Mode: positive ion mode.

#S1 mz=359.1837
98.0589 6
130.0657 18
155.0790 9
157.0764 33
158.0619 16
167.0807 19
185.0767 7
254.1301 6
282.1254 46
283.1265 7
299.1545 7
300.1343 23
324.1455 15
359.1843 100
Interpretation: Ion C17H23N6O3+, likely [M+H]+ of C17H22N6O3; structure open. Estimated probability 0.93. RT = 1.8 min.
Structure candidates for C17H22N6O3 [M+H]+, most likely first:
NC(N)=NCCCC1NC(=O)C2CC3(O)c4ccccc4NC3N2C1=O (49%)
not listed (51%)

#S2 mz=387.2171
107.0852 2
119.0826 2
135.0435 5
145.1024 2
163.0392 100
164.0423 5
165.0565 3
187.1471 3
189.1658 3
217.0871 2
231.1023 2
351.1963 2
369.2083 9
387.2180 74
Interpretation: Ion formula C23H31O5+; adduct and structure open. Likely class: Benzofurans. Estimated probability 0.99. RT = 3.2 min

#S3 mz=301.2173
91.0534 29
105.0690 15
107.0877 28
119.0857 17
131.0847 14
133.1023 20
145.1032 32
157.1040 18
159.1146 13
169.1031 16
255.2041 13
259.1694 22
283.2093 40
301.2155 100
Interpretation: Ion formula C20H29O2+; adduct and structure open. Estimated probability 0.96. RT = 3.4 min

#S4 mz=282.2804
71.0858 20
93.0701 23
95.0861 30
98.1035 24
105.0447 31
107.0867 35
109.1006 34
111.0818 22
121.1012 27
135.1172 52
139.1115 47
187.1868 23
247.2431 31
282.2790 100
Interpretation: Ion formula C18H36NO+; adduct and structure open. Estimated probability 0.91. RT = 4.6 min

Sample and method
Acquired on: Maxis II HD Bruker q-TOF
Study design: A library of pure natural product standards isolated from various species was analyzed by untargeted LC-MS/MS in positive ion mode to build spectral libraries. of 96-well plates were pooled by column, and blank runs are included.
Preparation in this study: Pooled natural product standards from 96-well plates; single LC method for both polarities; Maxis II HD Bruker q-TOF, positive ESI, data-dependent MS/MS.
Run type: standard
Title: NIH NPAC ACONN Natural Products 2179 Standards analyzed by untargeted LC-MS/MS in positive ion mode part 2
